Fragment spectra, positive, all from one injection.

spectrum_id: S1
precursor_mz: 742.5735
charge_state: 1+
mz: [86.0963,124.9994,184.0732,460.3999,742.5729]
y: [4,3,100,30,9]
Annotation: [M+H]+ of PC O-34:3, C42H80NO7P. tR 23.7 min.

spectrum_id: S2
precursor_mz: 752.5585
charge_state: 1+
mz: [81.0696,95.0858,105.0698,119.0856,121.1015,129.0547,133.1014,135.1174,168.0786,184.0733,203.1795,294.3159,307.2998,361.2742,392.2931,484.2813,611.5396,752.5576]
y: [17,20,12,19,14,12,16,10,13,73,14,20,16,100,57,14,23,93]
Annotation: The ion is C43H79NO7P+. Class: Glycerophospholipids. tR 23.8 min.

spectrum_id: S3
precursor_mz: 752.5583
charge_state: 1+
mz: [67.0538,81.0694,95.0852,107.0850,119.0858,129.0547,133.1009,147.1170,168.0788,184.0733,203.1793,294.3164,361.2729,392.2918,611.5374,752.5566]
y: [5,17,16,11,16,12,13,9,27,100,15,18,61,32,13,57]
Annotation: The ion is C43H79NO7P+. Class: Glycerophospholipids. tR 24.0 min.

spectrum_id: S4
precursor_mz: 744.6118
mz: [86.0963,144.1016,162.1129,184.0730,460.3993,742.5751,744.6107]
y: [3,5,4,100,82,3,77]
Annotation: Not annotated. tR 23.6 min.

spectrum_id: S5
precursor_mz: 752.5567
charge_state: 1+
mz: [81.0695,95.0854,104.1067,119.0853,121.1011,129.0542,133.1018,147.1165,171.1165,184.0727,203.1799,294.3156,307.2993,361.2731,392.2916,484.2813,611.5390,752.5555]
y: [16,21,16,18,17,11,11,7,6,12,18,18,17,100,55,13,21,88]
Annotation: The ion is C43H79NO7P+. tR 23.5 min.

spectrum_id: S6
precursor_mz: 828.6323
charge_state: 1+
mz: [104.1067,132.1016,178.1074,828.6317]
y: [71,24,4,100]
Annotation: Peaks explained: 178.1074 C7H16NO4+, 132.1016 C6H14NO2+, 104.1067 C5H14NO+. Ion formula probably C50H86NO8+. tR 23.1 min.

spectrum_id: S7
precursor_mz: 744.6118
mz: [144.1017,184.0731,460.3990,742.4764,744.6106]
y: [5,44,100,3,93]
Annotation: No confident match or formula. tR 23.3 min.

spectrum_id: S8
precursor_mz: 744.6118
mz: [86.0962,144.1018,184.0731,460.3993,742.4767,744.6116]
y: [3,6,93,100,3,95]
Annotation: Not annotated. tR 23.5 min.

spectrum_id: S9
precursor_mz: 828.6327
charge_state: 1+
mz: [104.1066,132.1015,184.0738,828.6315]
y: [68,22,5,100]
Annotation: Fragment formulas: 132.1015 C6H14NO2+, 104.1066 C5H14NO+. Ion formula probably C50H86NO8+. tR 23.1 min.

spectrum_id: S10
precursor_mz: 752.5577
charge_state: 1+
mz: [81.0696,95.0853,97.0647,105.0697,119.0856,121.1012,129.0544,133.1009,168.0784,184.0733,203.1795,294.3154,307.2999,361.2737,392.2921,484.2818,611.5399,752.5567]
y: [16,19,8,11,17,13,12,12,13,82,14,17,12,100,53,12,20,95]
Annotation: The ion is C43H79NO7P+. Class: Glycerophospholipids. tR 23.8 min.

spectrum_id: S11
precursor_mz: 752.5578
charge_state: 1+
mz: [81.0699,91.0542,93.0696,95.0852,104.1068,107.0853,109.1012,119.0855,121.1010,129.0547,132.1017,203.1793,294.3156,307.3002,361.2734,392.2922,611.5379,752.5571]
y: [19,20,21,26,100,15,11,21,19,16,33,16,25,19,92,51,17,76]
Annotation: The ion is C43H79NO7P+. tR 23.2 min.

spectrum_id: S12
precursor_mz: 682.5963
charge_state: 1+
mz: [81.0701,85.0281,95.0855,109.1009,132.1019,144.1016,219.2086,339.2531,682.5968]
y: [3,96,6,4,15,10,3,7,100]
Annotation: Precursor ion composition C41H80NO6+; no structure assigned. tR 23.3 min.

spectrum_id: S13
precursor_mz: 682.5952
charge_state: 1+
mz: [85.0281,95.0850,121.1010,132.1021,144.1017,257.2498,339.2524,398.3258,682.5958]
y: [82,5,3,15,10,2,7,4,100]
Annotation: Precursor ion composition C41H80NO6+; no structure assigned. tR 23.3 min.

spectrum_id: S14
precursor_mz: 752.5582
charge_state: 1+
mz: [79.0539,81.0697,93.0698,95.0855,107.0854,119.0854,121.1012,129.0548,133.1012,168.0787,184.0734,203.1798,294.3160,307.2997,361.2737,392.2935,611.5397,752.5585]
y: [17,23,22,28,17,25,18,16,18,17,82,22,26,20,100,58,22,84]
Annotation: The ion is C43H79NO7P+. tR 23.7 min.

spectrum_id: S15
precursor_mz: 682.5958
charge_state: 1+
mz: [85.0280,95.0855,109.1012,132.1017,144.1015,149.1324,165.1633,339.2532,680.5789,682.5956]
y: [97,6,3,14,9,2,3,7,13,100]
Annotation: Formula only (level 4): ion C41H80NO6+; adduct uncertain. tR 23.0 min.

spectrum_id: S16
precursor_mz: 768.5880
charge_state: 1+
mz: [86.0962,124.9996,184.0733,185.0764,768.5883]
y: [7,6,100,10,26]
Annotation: Fragments: 124.9996 C2H6O4P+, 86.0962 C5H12N+. ether phosphatidylcholine; PC O-36:4; C44H82NO7P; [M+H]+. Only the total of carbons and double bonds is known. tR 23.8 min.

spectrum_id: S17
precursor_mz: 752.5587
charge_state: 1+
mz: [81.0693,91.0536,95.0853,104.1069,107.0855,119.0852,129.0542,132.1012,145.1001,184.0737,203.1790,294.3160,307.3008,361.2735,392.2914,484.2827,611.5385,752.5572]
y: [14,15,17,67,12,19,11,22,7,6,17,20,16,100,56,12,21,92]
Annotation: The ion is C43H79NO7P+. tR 23.3 min.

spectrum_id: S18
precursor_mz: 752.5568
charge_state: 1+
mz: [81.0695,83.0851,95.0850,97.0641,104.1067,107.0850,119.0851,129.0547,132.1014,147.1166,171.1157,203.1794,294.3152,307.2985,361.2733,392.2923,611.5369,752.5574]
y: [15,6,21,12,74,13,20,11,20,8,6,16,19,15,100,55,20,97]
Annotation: Assigned ions: 361.2733 C23H37O3+, 104.1067 C5H14NO+. The ion is C43H79NO7P+. Class: Glycerophospholipids. tR 23.2 min.

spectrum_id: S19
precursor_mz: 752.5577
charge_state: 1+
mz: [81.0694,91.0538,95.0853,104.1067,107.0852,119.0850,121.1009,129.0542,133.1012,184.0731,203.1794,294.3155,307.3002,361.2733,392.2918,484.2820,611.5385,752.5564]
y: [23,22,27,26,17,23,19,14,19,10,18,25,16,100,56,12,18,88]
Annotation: Assigned ions: 392.2918 C20H43NO4P+, 361.2733 C23H37O3+, 95.0853 C7H11+. The ion is C43H79NO7P+. tR 23.5 min.

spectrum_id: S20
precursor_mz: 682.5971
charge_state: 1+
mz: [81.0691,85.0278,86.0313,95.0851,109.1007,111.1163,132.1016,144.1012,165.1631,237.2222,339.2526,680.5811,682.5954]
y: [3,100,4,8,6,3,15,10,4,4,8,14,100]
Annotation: Main product ions: 95.0851 C7H11+, 85.0278 C4H5O2+. The ion is best explained as C41H80NO6+. tR 23.0 min.

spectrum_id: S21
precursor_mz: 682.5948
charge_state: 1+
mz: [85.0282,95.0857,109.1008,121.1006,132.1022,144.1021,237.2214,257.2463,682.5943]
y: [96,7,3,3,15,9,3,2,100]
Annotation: Precursor ion composition C41H80NO6+; no structure assigned. tR 23.4 min.

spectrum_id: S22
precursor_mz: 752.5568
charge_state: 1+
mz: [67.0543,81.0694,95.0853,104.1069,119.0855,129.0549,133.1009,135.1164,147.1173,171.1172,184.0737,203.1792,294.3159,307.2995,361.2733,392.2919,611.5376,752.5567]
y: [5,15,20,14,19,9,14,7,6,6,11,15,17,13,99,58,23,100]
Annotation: Fragments: 611.5376 C41H71O3+, 361.2733 C23H37O3+, 294.3159 C20H40N+, 203.1792 C15H23+, 119.0855 C9H11+, 95.0853 C7H11+. The ion is C43H79NO7P+. tR 23.5 min.

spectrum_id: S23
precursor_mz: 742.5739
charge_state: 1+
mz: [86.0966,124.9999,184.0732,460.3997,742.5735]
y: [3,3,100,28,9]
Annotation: [M+H]+ of PC O-34:3, C42H80NO7P. tR 23.7 min.

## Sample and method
Organism or sample type: Orbicella faveolata
Acquired on: impact II
Preparation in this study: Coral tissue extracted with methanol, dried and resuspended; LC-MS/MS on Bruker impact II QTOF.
Study design: Extracts of the stony coral Orbicella faveolata collected in the field at several reef sites and seasons, comparing corals healthy or affected by stony coral tissue loss disease (SCTLD). Some diseased corals were treated with amoxicillin, epoxy or both. The study explores metabolome differences linked to disease state and treatment.
Time: Fall
Setting: ECA
Material: coral tissue extract
Health: healthy (SCTLD absent)
Dataset: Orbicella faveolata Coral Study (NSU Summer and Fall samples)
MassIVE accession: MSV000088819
